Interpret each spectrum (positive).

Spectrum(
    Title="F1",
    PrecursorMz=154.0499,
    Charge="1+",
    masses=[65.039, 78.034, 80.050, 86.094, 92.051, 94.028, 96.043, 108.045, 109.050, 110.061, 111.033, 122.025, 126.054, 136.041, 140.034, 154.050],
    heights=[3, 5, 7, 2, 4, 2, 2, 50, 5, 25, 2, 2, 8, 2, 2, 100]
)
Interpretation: Likely formula C7H7NO3 ([M+H]+, ion C7H8NO3+). (p = 0.99). Retention 39 s.
Possible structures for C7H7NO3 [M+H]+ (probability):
1-Methyl-6-oxo-1,6-dihydropyridine-3-carboxylic acid, Cn1cc(C(=O)O)ccc1=O, p=19%
other, p=81%
Peak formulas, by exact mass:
65.039 C5H5+
78.034 C5H4N+
80.050 C5H6N+
92.051 C6H6N+
94.028 C5H4NO+
108.045 C6H6NO+
110.061 C6H8NO+
122.025 C6H4NO2+
154.050 precursor

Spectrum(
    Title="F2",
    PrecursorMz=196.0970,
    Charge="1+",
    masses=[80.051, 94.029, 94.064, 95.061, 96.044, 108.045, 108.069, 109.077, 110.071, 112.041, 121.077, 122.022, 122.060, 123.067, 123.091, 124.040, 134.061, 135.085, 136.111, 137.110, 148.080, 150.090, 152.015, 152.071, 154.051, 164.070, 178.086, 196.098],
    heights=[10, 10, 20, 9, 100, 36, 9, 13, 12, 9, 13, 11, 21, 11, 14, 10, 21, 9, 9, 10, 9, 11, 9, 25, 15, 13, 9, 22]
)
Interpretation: Likely formula C10H13NO3 ([M+H]+, ion C10H14NO3+). (p = 0.82). Retention 16 s.
Possible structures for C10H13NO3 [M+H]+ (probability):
3-(methoxymethyl)-2,3-dihydro-1,4-benzodioxin-6-amine, COCC1COc2ccc(N)cc2O1, p=7%
Formoxazine, CC(C)C1Cn2ccc(O)c2C(=O)O1, p=6%
other, p=87%
Peak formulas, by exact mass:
80.051 C5H6N+
94.029 C5H4NO+
94.064 C6H8N+
96.044 C5H6NO+
108.045 C6H6NO+
122.022 C6H4NO2+
122.060 C7H8NO+
124.040 C6H6NO2+
134.061 C8H8NO+
150.090 C9H12NO+
152.071 C8H10NO2+
154.051 C7H8NO3+
164.070 C9H10NO2+
178.086 C10H12NO2+
196.098 precursor

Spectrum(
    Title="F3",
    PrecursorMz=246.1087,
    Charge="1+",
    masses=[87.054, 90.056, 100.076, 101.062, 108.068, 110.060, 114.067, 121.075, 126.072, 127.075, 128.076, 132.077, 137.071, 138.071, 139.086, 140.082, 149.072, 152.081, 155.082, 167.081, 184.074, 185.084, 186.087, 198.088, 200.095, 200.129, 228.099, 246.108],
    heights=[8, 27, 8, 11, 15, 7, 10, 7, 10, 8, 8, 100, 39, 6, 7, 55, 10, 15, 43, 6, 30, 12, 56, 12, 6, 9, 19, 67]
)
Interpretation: The ion is C9H16N3O5+. (p = 0.92). Retention 17 s.
Peak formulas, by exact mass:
87.054 C3H7N2O+
90.056 C3H8NO2+
100.076 C5H10NO+
110.060 C6H8NO+
114.067 C4H8N3O+
121.075 C7H9N2+
127.075 C7H11O2+
132.077 C4H10N3O2+
137.071 C7H9N2O+
139.086 C7H11N2O+
140.082 C6H10N3O+
152.081 C7H10N3O+
155.082 C7H11N2O2+
167.081 C8H11N2O2+
186.087 C7H12N3O3+
198.088 C8H12N3O3+
228.099 C9H14N3O4+
246.108 precursor
